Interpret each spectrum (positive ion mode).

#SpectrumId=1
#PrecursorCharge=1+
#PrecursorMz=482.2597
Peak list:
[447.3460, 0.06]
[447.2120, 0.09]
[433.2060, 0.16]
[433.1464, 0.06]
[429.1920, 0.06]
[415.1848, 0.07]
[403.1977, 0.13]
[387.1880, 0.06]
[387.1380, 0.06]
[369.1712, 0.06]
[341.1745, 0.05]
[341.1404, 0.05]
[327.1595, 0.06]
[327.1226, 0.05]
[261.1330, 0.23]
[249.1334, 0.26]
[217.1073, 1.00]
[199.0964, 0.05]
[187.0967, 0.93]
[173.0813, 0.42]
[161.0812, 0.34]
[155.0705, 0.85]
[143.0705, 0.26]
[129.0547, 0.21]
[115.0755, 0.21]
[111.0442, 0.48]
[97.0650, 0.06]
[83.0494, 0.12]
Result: C21H40NO11+; most likely C21H36O11 as [M+NH4]+. No structure assigned. (p = 0.92). RT = 7.2 min

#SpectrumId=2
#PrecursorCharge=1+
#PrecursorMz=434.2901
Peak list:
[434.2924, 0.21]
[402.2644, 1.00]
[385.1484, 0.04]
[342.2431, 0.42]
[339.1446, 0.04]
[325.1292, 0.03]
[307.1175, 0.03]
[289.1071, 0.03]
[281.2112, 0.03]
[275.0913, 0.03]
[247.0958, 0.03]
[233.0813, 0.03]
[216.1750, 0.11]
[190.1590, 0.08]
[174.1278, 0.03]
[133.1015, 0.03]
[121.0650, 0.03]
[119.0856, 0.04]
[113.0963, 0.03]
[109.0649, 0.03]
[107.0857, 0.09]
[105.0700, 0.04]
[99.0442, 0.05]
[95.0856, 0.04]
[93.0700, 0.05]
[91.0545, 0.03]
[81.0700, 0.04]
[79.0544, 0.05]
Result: C25H40NO5+; most likely C25H39NO5 as [M+H]+. No structure assigned. Likely class: Prenol lipids. (p = 0.97). RT = 7.4 min.
Possible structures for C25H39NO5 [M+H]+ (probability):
- CCN1CC2(C)CCC(OC)C34C5CC6C(OC)CC(O)(C(CC23)C14)C5C6OC(C)=O: 0.19
- none of these: 0.81

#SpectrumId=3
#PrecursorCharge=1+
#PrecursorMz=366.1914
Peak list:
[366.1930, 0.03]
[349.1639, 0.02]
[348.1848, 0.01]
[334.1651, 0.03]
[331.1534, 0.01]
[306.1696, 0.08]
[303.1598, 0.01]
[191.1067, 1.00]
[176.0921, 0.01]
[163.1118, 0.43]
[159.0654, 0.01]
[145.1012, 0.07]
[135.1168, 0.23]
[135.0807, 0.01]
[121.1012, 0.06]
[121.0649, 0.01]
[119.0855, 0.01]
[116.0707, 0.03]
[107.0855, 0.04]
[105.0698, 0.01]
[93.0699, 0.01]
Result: C19H28NO6+; most likely C19H24O6 as [M+NH4]+. No structure assigned. (p = 0.83). RT = 7.6 min

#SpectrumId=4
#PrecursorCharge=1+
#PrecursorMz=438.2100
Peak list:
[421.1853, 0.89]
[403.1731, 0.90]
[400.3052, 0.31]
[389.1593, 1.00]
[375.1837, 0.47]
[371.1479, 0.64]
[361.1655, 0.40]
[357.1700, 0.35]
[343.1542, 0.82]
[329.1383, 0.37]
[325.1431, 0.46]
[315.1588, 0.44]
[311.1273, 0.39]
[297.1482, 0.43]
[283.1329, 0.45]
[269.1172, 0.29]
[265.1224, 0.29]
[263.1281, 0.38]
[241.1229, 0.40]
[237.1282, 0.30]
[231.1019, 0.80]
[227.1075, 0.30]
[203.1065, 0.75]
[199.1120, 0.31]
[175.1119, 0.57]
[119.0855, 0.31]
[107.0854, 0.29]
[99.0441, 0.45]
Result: Composition C22H32NO8+; not identified further. (p = 0.99). RT = 7.7 min

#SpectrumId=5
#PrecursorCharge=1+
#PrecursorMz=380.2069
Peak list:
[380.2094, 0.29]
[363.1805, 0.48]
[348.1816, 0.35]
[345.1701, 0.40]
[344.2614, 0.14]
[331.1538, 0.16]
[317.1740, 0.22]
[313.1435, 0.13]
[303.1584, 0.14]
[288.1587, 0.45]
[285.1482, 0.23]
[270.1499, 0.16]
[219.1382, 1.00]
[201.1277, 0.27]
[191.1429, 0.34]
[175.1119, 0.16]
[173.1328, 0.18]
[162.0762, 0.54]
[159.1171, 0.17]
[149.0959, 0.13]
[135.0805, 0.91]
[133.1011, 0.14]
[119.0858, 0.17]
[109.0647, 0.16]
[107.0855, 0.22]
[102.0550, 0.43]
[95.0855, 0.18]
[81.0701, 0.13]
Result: Composition C20H30NO6+; not identified further. (p = 1.00). RT = 7.9 min

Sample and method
Source given for the study: environmental samples
Mass spectrometer: Q Exactive
Study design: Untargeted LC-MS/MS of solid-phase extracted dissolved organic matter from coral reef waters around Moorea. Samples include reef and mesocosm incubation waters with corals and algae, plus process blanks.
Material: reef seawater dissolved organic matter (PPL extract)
Setting: coral reef, Moorea
Extract: solid-phase extraction (PPL)
Dataset: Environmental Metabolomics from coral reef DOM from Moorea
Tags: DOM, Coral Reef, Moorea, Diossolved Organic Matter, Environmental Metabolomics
